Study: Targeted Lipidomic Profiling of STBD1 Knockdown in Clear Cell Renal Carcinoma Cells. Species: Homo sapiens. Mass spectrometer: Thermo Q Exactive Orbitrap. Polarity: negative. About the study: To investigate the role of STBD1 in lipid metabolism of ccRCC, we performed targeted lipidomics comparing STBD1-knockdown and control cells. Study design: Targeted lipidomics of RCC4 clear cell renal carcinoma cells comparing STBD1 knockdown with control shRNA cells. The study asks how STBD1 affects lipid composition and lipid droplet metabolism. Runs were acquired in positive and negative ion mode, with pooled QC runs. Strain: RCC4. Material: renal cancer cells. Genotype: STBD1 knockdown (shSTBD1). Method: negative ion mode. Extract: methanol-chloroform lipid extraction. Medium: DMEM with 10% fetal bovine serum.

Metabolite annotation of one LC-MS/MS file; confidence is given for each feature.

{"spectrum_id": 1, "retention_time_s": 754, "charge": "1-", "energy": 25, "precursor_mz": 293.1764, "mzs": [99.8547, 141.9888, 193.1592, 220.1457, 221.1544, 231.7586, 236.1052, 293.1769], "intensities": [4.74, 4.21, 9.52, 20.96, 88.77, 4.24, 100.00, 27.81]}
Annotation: Ion C17H25O4-, likely [M-H]- of C17H26O4; structure open.
Assigned peaks: 193.1592: C13H21O-; 221.1544: C14H21O2- (C3H4O2 lost); 236.1052: C13H16O4-•; 293.1769: C17H25O4- (precursor)
Possible structures for C17H26O4 [M-H]- (probability): CC(C)(C)C1=CC(O)(CCC(=O)O)C=C(C(C)(C)C)C1=O: 36%; CCOC(=O)C1=CC(O)(C(C)(C)C)C(=O)C(C(C)(C)C)=C1: 4%; (3,5-ditert-butyl-4-hydroxyphenyl) 3-hydroxypropanoate, CC(C)(C)c1cc(OC(=O)CCO)cc(C(C)(C)C)c1O: 4%; something else: 56%

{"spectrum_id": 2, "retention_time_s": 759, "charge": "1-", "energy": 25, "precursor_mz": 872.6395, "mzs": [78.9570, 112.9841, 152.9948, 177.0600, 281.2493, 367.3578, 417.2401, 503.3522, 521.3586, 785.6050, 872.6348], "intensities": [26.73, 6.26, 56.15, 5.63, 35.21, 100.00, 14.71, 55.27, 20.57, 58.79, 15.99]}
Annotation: Head-group and chain ions give phosphatidylserine: PS 18:1_24:0, C48H92NO10P, [M-H]-.
Assigned peaks: 152.9948: C3H6O5P-; 281.2493: C18H33O2-; 367.3578: C24H47O2-; 417.2401: C21H38O6P-; 785.6050: C45H86O8P- (C3H5NO2 lost); 872.6348: C48H91NO10P- (precursor)

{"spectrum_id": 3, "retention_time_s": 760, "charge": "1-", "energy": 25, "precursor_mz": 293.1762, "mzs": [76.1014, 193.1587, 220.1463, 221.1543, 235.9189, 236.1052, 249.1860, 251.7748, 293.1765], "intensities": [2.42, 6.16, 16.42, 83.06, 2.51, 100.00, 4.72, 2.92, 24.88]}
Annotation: Ion formula C17H25O4-; adduct and structure open.
Assigned peaks: 220.1463: C14H20O2-•; 221.1543: C14H21O2- (C3H4O2 lost); 236.1052: C13H16O4-•; 249.1860: C16H25O2- (CO2 lost); 293.1765: C17H25O4- (precursor)

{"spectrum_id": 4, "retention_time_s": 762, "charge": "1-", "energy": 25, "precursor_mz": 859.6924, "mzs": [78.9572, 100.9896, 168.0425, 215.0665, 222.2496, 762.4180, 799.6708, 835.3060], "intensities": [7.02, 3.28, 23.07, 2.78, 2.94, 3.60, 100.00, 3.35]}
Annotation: Level 3: SM 42:1;O2 | C47H95N2O6P | [M+HCOO]-. Sum composition; the individual chains are not resolved.
Assigned peaks: 168.0425: C4H11NO4P-; 799.6708: C46H92N2O6P- (C2H4O2 lost)

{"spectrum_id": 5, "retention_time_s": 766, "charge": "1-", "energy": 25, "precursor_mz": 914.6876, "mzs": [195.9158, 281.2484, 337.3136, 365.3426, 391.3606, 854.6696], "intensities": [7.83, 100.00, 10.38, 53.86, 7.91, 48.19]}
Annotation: Ion C51H97NO10P-, likely [M+HCOO]- of C50H96NO8P; structure open. Class: Glycerophospholipids.
Assigned peaks: 281.2484: C18H33O2-; 365.3426: C24H45O2-

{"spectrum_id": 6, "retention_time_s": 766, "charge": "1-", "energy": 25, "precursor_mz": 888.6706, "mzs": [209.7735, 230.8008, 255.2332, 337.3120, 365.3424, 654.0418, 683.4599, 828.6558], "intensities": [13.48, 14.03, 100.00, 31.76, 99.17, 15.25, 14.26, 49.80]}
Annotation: Ion C49H95NO10P-, likely [M+HCOO]- of C48H94NO8P; structure open. Class: Glycerophospholipids.
Assigned peaks: 255.2332: C16H31O2-; 337.3120: C22H41O2-; 365.3424: C24H45O2-

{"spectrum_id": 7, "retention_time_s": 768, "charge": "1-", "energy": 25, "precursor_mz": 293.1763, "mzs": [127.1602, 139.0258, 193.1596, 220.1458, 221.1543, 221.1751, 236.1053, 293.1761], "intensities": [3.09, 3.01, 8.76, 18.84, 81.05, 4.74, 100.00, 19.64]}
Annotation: Ion C17H25O4-, likely [M-H]- of C17H26O4; structure open.
Assigned peaks: 193.1596: C13H21O-; 220.1458: C14H20O2-•; 221.1543: C14H21O2- (C3H4O2 lost); 236.1053: C13H16O4-•; 293.1761: C17H25O4- (precursor)
Possible structures for C17H26O4 [M-H]- (probability): CC(C)(C)C1=CC(O)(CCC(=O)O)C=C(C(C)(C)C)C1=O: 37%; CCOC(=O)C1=CC(O)(C(C)(C)C)C(=O)C(C(C)(C)C)=C1: 4%; (3,5-ditert-butyl-4-hydroxyphenyl) 3-hydroxypropanoate, CC(C)(C)c1cc(OC(=O)CCO)cc(C(C)(C)C)c1O: 4%; something else: 55%

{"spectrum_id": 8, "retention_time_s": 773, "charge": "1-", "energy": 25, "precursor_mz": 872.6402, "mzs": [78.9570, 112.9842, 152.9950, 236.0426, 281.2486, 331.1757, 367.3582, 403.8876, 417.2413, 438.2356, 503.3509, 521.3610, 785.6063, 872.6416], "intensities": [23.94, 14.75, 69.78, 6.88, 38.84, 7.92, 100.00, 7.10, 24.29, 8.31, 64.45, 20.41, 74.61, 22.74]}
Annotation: PS 18:1_24:0, C48H92NO10P, [M-H]-; phosphatidylserine by its class-specific fragments. Double-bond positions are not determined.
Assigned peaks: 152.9950: C3H6O5P-; 281.2486: C18H33O2-; 331.1757: C16H27O7-; 367.3582: C24H47O2-; 417.2413: C21H38O6P-; 503.3509: C27H52O6P-; 521.3610: C27H54O7P-; 785.6063: C45H86O8P- (C3H5NO2 lost); 872.6416: C48H91NO10P- (precursor)

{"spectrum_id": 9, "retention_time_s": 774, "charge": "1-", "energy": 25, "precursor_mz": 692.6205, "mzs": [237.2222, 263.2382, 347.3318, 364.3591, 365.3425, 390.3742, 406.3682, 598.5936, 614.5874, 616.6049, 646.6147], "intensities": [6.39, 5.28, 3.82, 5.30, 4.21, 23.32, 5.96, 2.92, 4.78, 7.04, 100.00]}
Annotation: Ion formula C43H82NO5-; adduct and structure open.
Assigned peaks: 237.2222: C16H29O-; 263.2382: C18H31O-; 364.3591: C24H46NO-; 365.3425: C24H45O2-; 390.3742: C26H48NO-; 406.3682: C26H48NO2-; 614.5874: C41H76NO2- (C2H6O3 lost); 616.6049: C41H78NO2- (C2H4O3 lost); 646.6147: C42H80NO3- (CH2O2 lost)

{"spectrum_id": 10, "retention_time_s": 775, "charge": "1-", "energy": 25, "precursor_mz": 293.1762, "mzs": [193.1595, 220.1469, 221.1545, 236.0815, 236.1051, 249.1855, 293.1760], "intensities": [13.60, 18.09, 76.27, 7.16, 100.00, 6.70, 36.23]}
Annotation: Ion formula C17H25O4-; adduct and structure open.
Assigned peaks: 193.1595: C13H21O-; 220.1469: C14H20O2-•; 221.1545: C14H21O2- (C3H4O2 lost); 236.1051: C13H16O4-•; 249.1855: C16H25O2- (CO2 lost); 293.1760: C17H25O4- (precursor)

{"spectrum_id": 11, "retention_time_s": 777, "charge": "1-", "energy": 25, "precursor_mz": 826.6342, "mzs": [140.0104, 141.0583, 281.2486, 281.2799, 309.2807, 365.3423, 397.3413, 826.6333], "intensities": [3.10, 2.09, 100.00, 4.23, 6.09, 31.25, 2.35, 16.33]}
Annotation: Lipid: PE 18:1_24:1 (C47H90NO8P, [M-H]-). Chain lengths come from the fragments; sn-positions and double-bond positions are open.
Assigned peaks: 281.2486: C18H33O2-; 309.2807: C20H37O2-; 365.3423: C24H45O2-; 826.6333: C47H89NO8P- (precursor)

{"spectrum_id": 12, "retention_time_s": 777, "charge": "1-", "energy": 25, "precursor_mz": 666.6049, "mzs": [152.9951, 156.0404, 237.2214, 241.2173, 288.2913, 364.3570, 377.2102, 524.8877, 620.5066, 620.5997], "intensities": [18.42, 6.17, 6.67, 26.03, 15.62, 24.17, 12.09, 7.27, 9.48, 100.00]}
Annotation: Ion formula C41H80NO5-; adduct and structure open.
Assigned peaks: 237.2214: C16H29O-; 241.2173: C15H29O2-; 288.2913: C17H38NO2-; 620.5997: C40H78NO3- (CH2O2 lost)

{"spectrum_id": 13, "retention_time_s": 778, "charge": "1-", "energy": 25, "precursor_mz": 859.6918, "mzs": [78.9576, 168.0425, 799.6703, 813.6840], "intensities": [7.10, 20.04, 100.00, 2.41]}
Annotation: Fragments are those of a sphingomyelin. Mass fits SM 42:1;O2, C47H95N2O6P, as [M+HCOO]-. Only the total of carbons and double bonds is known.
Assigned peaks: 168.0425: C4H11NO4P-; 799.6703: C46H92N2O6P- (C2H4O2 lost)

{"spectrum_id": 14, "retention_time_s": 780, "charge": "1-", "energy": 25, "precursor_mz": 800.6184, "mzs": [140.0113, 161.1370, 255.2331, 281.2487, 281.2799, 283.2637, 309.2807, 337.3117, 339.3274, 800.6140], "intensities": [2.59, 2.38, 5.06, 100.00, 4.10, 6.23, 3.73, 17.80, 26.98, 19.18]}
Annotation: Lipid: PE 18:1_22:0 (C45H88NO8P, [M-H]-). Chain lengths come from the fragments; sn-positions and double-bond positions are open.
Assigned peaks: 255.2331: C16H31O2-; 281.2487: C18H33O2-; 283.2637: C18H35O2-; 337.3117: C22H41O2-; 339.3274: C22H43O2-; 800.6140: C45H87NO8P- (precursor)

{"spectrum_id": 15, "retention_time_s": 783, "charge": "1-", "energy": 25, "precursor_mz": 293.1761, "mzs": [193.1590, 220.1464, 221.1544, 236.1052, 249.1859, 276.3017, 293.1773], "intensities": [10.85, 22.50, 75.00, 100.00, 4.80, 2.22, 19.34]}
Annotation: Ion formula C17H25O4-; adduct and structure open.
Assigned peaks: 193.1590: C13H21O-; 220.1464: C14H20O2-•; 221.1544: C14H21O2- (C3H4O2 lost); 236.1052: C13H16O4-•; 249.1859: C16H25O2- (CO2 lost); 293.1773: C17H25O4- (precursor)

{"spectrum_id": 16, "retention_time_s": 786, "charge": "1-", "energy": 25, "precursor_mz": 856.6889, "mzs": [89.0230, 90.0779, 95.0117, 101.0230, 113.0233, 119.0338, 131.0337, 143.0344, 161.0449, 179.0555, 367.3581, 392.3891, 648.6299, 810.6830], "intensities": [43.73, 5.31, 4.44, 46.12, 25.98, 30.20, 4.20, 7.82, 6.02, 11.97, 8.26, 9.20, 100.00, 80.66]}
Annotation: Ion formula C49H94NO10-; adduct and structure open.
Assigned peaks: 143.0344: C6H7O4-; 161.0449: C6H9O5-; 179.0555: C6H11O6-; 367.3581: C24H47O2-; 392.3891: C26H50NO-; 648.6299: C42H82NO3-; 810.6830: C48H92NO8- (CH2O2 lost)

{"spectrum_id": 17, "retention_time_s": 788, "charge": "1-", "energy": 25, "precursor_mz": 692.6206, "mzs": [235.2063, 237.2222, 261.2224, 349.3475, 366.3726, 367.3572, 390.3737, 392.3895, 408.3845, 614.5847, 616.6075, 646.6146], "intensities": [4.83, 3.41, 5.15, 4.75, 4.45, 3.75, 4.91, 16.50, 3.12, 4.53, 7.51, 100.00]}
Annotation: Ion formula C43H82NO5-; adduct and structure open.
Assigned peaks: 235.2063: C16H27O-; 261.2224: C18H29O-; 349.3475: C24H45O-; 390.3737: C26H48NO-; 392.3895: C26H50NO-; 646.6146: C42H80NO3- (CH2O2 lost)

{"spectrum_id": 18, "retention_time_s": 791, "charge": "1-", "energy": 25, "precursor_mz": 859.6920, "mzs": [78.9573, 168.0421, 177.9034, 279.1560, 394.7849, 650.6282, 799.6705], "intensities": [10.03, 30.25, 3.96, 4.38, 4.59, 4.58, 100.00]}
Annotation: Lipid: SM 42:1;O2 (C47H95N2O6P, [M+HCOO]-). Only the total of carbons and double bonds is known.
Assigned peaks: 168.0421: C4H11NO4P-; 799.6705: C46H92N2O6P- (C2H4O2 lost)

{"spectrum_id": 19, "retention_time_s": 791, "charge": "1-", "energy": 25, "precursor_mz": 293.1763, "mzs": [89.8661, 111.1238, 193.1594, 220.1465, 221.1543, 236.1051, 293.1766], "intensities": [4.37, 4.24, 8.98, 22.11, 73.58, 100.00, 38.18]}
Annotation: Ion C17H25O4-, likely [M-H]- of C17H26O4; structure open.
Assigned peaks: 193.1594: C13H21O-; 220.1465: C14H20O2-•; 221.1543: C14H21O2- (C3H4O2 lost); 236.1051: C13H16O4-•; 293.1766: C17H25O4- (precursor)
Possible structures for C17H26O4 [M-H]- (probability): CC(C)(C)C1=CC(O)(CCC(=O)O)C=C(C(C)(C)C)C1=O: 37%; CCOC(=O)C1=CC(O)(C(C)(C)C)C(=O)C(C(C)(C)C)=C1: 4%; (3,5-ditert-butyl-4-hydroxyphenyl) 3-hydroxypropanoate, CC(C)(C)c1cc(OC(=O)CCO)cc(C(C)(C)C)c1O: 4%; something else: 55%

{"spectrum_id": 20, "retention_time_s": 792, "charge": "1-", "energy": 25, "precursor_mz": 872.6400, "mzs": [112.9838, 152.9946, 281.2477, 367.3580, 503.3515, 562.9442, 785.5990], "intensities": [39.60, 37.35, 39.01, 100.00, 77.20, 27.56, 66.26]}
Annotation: Ion formula C48H91NO10P-; adduct and structure open. Class: Glycerophospholipids.
Assigned peaks: 281.2477: C18H33O2-; 367.3580: C24H47O2-; 503.3515: C27H52O6P-
